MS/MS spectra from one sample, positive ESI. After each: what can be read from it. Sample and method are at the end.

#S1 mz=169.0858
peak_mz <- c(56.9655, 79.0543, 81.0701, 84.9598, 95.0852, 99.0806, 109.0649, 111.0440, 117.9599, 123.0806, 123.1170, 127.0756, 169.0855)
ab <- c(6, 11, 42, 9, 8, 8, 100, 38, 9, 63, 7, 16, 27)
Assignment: Ion C9H13O3+, likely [M+H]+ of C9H12O3; structure open. Retention time: 7.5 min.
Assigned peaks: 169.0855: C9H13O3+ (precursor); 127.0756: C7H11O2+ loss of C2H2O; 123.0806: C8H11O+ loss of CH2O2; 111.0440: C6H7O2+ loss of C3H6O; 109.0649: C7H9O+ loss of C2H4O2; 99.0806: C6H11O+ loss of C3H2O2; 95.0852: C7H11+ loss of C2H2O3; 81.0701: C6H9+ loss of C3H4O3; 79.0543: C6H7+ loss of C3H6O3
Possible structures for C9H12O3 [M+H]+ (probability): 3-methyl-2-(3-oxobutyl)-2H-furan-5-one, CC(=O)CCC1OC(=O)C=C1C, p=18%; 3,5-dimethyl-5-(2-oxopropyl)furan-2-one, CC(=O)CC1(C)C=C(C)C(=O)O1, p=14%; CC(=O)CCC1=C(C)COC1=O (in silico), p=7%; CC(=O)CC1OC(=O)C(C)=C1C (in silico), p=3%; not listed, p=58%

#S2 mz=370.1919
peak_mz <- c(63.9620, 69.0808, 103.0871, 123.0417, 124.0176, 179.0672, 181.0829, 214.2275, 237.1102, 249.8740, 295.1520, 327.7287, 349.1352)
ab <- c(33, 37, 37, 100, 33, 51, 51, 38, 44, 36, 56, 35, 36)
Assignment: Not annotated. Retention time: 7.9 min.

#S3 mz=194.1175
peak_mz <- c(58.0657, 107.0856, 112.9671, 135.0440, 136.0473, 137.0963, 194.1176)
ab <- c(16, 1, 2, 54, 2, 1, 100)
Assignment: The ion is C11H16NO2+. Retention time: 8.3 min.
Assigned peaks: 194.1176: C11H16NO2+ (precursor); 135.0440: C8H7O2+ loss of C3H9N; 58.0657: C3H8N+
Possible structures for C11H16NO2 [M]+ (probability): (4-carboxyphenyl)methyl-trimethylazanium, C[N+](C)(C)Cc1ccc(C(=O)O)cc1, p=30%; not listed, p=70%

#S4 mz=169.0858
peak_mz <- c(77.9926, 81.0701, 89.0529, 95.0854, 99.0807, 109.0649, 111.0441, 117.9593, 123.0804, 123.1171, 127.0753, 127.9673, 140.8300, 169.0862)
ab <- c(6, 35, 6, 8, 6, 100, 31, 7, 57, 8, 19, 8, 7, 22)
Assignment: Ion C9H13O3+, likely [M+H]+ of C9H12O3; structure open. Retention time: 8.5 min.
Assigned peaks: 169.0862: C9H13O3+ (precursor); 127.0753: C7H11O2+ loss of C2H2O; 123.0804: C8H11O+ loss of CH2O2; 111.0441: C6H7O2+ loss of C3H6O; 109.0649: C7H9O+ loss of C2H4O2; 99.0807: C6H11O+ loss of C3H2O2; 95.0854: C7H11+ loss of C2H2O3; 81.0701: C6H9+ loss of C3H4O3
Possible structures for C9H12O3 [M+H]+ (probability): 3-methyl-2-(3-oxobutyl)-2H-furan-5-one, CC(=O)CCC1OC(=O)C=C1C, p=40%; 3,5-dimethyl-5-(2-oxopropyl)furan-2-one, CC(=O)CC1(C)C=C(C)C(=O)O1, p=10%; CC(=O)CCC1=C(C)COC1=O (in silico), p=5%; not listed, p=45%

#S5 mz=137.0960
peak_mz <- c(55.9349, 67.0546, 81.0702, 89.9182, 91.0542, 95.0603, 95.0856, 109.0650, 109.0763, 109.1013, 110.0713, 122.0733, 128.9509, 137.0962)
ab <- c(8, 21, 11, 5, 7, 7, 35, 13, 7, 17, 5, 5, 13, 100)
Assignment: The ion is C9H13O+. Retention time: 8.8 min.
Assigned peaks: 137.0962: C9H13O+ (precursor); 122.0733: C8H10O+•; 109.1013: C8H13+ loss of CO; 109.0650: C7H9O+ loss of C2H4; 95.0856: C7H11+ loss of C2H2O; 91.0542: C7H7+ loss of C2H6O; 81.0702: C6H9+ loss of C3H4O; 67.0546: C5H7+ loss of C4H6O

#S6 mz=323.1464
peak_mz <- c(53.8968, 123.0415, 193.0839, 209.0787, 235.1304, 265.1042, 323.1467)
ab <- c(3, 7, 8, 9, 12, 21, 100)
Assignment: Ion C15H24NaO6+, likely [M+Na]+ of C15H24O6; structure open. Retention time: 9.2 min.
Assigned peaks: 323.1467: C15H24NaO6+ (precursor); 265.1042: C12H18NaO5+ loss of C3H6O; 235.1304: C12H20NaO3+ loss of C3H4O3; 209.0787: C9H14NaO4+; 193.0839: C9H14NaO3+; 123.0415: C5H8NaO2+
Possible structures for C15H24O6 [M+Na]+ (probability): C=CCOC1C(C2COC(C)(C)O2)OC2OC(C)(C)OC21, p=6%; C=CCC1(O)C(C2COC(C)(C)O2)OC2OC(C)(C)OC21, p=6%; C=CC1(O)C2OC(C)(C)OC2OC1(C)C1COC(C)(C)O1, p=3%; not listed, p=85%

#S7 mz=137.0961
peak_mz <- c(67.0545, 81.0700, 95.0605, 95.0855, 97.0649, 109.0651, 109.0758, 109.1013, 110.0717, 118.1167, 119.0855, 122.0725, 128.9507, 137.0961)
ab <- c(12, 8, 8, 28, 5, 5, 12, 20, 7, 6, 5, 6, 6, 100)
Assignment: The ion is C9H13O+. Retention time: 9.3 min.
Assigned peaks: 137.0961: C9H13O+ (precursor); 122.0725: C8H10O+•; 119.0855: C9H11+ loss of H2O; 109.1013: C8H13+ loss of CO; 109.0651: C7H9O+ loss of C2H4; 97.0649: C6H9O+ loss of C3H4; 95.0855: C7H11+ loss of C2H2O; 81.0700: C6H9+ loss of C3H4O; 67.0545: C5H7+ loss of C4H6O

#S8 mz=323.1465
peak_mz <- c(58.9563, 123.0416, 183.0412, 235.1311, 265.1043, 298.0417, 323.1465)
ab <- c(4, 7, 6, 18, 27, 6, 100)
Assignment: Ion C15H24NaO6+, likely [M+Na]+ of C15H24O6; structure open. Retention time: 10.2 min.
Assigned peaks: 323.1465: C15H24NaO6+ (precursor); 265.1043: C12H18NaO5+ loss of C3H6O; 235.1311: C12H20NaO3+ loss of C3H4O3; 123.0416: C5H8NaO2+

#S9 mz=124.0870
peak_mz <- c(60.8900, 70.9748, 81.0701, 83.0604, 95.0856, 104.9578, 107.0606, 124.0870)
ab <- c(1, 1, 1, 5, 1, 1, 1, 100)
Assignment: The ion is C6H10N3+. Retention time: 10.5 min.
Assigned peaks: 124.0870: C6H10N3+ (precursor); 107.0606: C6H7N2+ loss of NH3; 83.0604: C4H7N2+ loss of C2H3N

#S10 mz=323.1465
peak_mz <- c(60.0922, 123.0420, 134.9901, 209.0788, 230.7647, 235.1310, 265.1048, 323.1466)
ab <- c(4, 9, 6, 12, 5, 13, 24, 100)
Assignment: Ion C15H24NaO6+, likely [M+Na]+ of C15H24O6; structure open. Retention time: 10.7 min.
Assigned peaks: 323.1466: C15H24NaO6+ (precursor); 265.1048: C12H18NaO5+ loss of C3H6O; 235.1310: C12H20NaO3+ loss of C3H4O3; 209.0788: C9H14NaO4+; 134.9901: CH4NaO6+; 123.0420: C5H8NaO2+
Possible structures for C15H24O6 [M+Na]+ (probability): C=CCOC1C(C2COC(C)(C)O2)OC2OC(C)(C)OC21, p=6%; C=CCC1(O)C(C2COC(C)(C)O2)OC2OC(C)(C)OC21, p=6%; C=CC1(O)C2OC(C)(C)OC2OC1(C)C1COC(C)(C)O1, p=3%; not listed, p=85%

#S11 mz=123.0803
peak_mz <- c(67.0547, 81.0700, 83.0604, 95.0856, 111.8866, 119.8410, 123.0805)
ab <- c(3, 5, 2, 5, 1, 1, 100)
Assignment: Ion C8H11O+, likely [M+H]+ of C8H10O; structure open. Likely class: Phenols. Retention time: 11.0 min.
Assigned peaks: 123.0805: C8H11O+ (precursor); 95.0856: C7H11+ loss of CO; 81.0700: C6H9+ loss of C2H2O; 67.0547: C5H7+ loss of C3H4O
Possible structures for C8H10O [M+H]+ (probability): 3,4-Xylenol, Cc1ccc(O)cc1C, p=8%; 2,6-Xylenol, Cc1cccc(C)c1O, p=6%; 4-Ethylphenol, CCc1ccc(O)cc1, p=5%; 2,4-dimethylphenol, Cc1ccc(O)c(C)c1, p=4%; 2,3-dimethylphenol, Cc1cccc(O)c1C, p=4%; not listed, p=73%

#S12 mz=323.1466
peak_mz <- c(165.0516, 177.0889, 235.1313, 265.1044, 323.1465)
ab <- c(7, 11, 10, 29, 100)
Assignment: The ion is C15H24NaO6+. Retention time: 11.2 min.
Assigned peaks: 323.1465: C15H24NaO6+ (precursor); 265.1044: C12H18NaO5+ loss of C3H6O; 235.1313: C12H20NaO3+ loss of C3H4O3; 177.0889: C9H14NaO2+; 165.0516: C7H10NaO3+

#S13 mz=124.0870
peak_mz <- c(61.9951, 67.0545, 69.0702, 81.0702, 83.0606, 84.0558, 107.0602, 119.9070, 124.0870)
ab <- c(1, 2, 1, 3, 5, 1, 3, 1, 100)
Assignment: The ion is C6H10N3+. Likely class: Diazines. Retention time: 11.5 min.
Assigned peaks: 124.0870: C6H10N3+ (precursor); 107.0602: C6H7N2+ loss of NH3; 84.0558: C3H6N3+ loss of C3H4; 83.0606: C4H7N2+ loss of C2H3N; 69.0702: C5H9+ loss of CHN3; 67.0545: C5H7+ loss of CH3N3

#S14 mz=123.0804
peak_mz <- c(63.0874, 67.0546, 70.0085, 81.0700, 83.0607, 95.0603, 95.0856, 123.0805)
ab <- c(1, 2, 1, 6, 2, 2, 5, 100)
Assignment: Ion C8H11O+, likely [M+H]+ of C8H10O; structure open. Likely class: Phenols. Retention time: 11.5 min.
Assigned peaks: 123.0805: C8H11O+ (precursor); 95.0856: C7H11+ loss of CO; 81.0700: C6H9+ loss of C2H2O; 67.0546: C5H7+ loss of C3H4O
Possible structures for C8H10O [M+H]+ (probability): 3,4-Xylenol, Cc1ccc(O)cc1C, p=8%; 2,6-Xylenol, Cc1cccc(C)c1O, p=6%; 4-Ethylphenol, CCc1ccc(O)cc1, p=5%; 2,4-dimethylphenol, Cc1ccc(O)c(C)c1, p=4%; 2,3-dimethylphenol, Cc1cccc(O)c1C, p=4%; not listed, p=73%

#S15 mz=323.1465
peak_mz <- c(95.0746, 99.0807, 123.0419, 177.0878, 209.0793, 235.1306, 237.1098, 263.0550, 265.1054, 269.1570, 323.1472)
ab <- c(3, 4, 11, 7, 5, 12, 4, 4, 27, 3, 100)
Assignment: Ion C15H24NaO6+, likely [M+Na]+ of C15H24O6; structure open. Retention time: 11.7 min.
Assigned peaks: 323.1472: C15H24NaO6+ (precursor); 265.1054: C12H18NaO5+ loss of C3H6O; 237.1098: C11H18NaO4+ loss of C4H6O2; 235.1306: C12H20NaO3+ loss of C3H4O3; 209.0793: C9H14NaO4+; 177.0878: C9H14NaO2+; 123.0419: C5H8NaO2+; 99.0807: C6H11O+

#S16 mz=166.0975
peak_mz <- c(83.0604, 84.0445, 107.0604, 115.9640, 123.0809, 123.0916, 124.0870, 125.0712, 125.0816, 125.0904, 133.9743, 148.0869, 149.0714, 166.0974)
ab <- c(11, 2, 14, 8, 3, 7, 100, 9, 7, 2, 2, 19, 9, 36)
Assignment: The ion is C8H12N3O+. Retention time: 11.8 min.
Assigned peaks: 166.0974: C8H12N3O+ (precursor); 149.0714: C8H9N2O+ loss of NH3; 148.0869: C8H10N3+ loss of H2O; 125.0712: C6H9N2O+ loss of C2H3N; 124.0870: C6H10N3+ loss of C2H2O; 123.0916: C7H11N2+ loss of HNCO; 107.0604: C6H7N2+ loss of C2H5NO; 83.0604: C4H7N2+ loss of C4H5NO

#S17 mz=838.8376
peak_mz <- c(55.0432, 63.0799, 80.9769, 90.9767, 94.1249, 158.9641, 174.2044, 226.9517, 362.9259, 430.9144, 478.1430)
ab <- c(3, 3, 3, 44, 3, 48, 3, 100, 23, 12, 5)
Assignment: Not annotated. Retention time: 11.8 min.

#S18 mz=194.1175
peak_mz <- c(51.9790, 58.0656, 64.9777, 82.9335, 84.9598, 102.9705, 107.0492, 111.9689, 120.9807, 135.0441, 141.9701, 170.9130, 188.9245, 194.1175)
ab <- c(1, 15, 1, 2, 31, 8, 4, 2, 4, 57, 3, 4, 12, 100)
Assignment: The ion is C11H16NO2+. Retention time: 12.3 min.
Assigned peaks: 194.1175: C11H16NO2+ (precursor); 135.0441: C8H7O2+ loss of C3H9N; 107.0492: C7H7O+ loss of C4H9NO; 58.0656: C3H8N+
Possible structures for C11H16NO2 [M]+ (probability): (4-carboxyphenyl)methyl-trimethylazanium, C[N+](C)(C)Cc1ccc(C(=O)O)cc1, p=32%; (3-carboxyphenyl)methyl-trimethylazanium, C[N+](C)(C)Cc1cccc(C(=O)O)c1, p=5%; not listed, p=63%

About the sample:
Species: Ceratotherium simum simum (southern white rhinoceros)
Acquired on: Q Exactive
Study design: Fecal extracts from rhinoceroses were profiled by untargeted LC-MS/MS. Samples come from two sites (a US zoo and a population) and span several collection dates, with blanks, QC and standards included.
Sample: material: feces; extract: methanol-water (1:1); sex: male; health: healthy; method: C18 reverse phase, positive ESI, Q Exactive
Dataset: SD Zoo - Rhino fecal samples 2019
